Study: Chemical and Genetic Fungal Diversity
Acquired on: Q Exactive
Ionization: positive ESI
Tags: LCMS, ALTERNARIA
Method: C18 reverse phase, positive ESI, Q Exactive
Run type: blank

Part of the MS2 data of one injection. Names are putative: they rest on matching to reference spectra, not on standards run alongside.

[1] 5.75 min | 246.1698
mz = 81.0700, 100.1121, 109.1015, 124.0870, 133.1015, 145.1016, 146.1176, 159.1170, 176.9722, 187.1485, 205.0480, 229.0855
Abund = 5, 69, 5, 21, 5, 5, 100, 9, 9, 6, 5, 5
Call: Ion formula C12H24NO4+; adduct and structure open. Class: Carboxylic acids and derivatives.

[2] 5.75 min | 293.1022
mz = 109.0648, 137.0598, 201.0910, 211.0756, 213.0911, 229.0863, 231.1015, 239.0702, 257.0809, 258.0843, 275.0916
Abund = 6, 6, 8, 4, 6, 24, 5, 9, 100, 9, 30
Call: The precursor loses H2O (water) to 275.0916, H4O2 (two waters) to 257.0809. Level 3: C15H16O6 | [M+H]+ | Altenuene or isomer | COc1cc(O)c2c(c1)C1=CC(O)C(O)CC1(C)OC2=O. Compound class: Organoheterocyclic compounds / Benzopyrans.

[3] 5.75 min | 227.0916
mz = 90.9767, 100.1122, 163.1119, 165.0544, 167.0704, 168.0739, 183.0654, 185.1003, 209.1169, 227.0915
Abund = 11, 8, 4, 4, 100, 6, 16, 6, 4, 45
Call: Fragment formulas: 183.0654 C9H11O4+, 167.0704 C9H11O3+, 165.0544 C9H9O3+. Likely formula C11H14O5 ([M+H]+, ion C11H15O5+).

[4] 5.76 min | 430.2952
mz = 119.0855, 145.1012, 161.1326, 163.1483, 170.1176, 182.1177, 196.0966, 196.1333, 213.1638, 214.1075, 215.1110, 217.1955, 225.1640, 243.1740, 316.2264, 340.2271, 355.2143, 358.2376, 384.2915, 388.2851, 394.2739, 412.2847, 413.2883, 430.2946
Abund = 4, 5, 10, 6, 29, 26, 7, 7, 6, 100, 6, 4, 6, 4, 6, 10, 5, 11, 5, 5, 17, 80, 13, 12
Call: Level 2: C26H39NO4 | [M+H]+ | CCC(C)c1c(O)c(C(=O)C2C3C(C)CC(C)CC3C=CC2C2(C)OC2C)c(O)n1C No standard was run, so an isomer is possible.

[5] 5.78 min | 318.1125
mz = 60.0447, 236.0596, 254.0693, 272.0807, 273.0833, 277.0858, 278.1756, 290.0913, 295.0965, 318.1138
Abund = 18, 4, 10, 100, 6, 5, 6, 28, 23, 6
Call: No confident match or formula.

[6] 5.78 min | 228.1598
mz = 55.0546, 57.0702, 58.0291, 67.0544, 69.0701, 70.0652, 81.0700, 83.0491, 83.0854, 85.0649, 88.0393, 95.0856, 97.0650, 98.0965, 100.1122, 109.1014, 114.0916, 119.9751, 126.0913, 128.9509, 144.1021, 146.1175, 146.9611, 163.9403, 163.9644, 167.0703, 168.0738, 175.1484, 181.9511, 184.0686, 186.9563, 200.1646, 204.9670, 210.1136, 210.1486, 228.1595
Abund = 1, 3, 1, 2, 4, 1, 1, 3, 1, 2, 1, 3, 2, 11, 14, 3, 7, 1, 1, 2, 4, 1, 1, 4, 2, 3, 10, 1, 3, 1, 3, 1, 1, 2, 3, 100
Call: Ion formula C12H22NO3+; adduct and structure open.
Candidates for C12H21NO3 [M+H]+, with the chance of each: 10% 3-butan-2-yl-4-methyl-6-propan-2-ylmorpholine-2,5-dione, CCC(C)C1C(=O)OC(C(C)C)C(=O)N1C; 90% other

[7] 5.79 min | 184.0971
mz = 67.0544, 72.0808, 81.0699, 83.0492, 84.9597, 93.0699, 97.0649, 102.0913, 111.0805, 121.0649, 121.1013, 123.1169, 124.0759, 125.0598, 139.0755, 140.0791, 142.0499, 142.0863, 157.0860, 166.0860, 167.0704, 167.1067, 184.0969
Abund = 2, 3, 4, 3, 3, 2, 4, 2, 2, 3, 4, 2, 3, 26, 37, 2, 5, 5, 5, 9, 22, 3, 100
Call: Likely formula C9H13NO3 ([M+H]+, ion C9H14NO3+).
Candidates for C9H13NO3 [M+H]+, with the chance of each: 15% 3-Aipta, CC(=O)C1=C(O)C(C(C)C)NC1=O; 85% other

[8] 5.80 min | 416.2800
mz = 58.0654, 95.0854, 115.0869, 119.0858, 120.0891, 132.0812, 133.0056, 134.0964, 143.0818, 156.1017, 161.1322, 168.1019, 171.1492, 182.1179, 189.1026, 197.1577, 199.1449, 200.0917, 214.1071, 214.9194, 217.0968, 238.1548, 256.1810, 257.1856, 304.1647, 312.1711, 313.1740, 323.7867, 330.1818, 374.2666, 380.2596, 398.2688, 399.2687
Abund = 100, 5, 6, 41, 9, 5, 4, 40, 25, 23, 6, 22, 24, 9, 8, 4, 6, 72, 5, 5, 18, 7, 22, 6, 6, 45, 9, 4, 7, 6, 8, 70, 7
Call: Fragments: 200.0917 C9H14NO4+, 58.0654 C3H8N+. Likely formula C25H37NO4 ([M+H]+, ion C25H38NO4+).
Candidates for C25H37NO4 [M+H]+, with the chance of each: 27% CC1CC(C)C2C(C=CC(C3(C)OC3C)C2C(=O)C2=C(O)C(C(C)C)N(C)C2=O)C1; 73% other
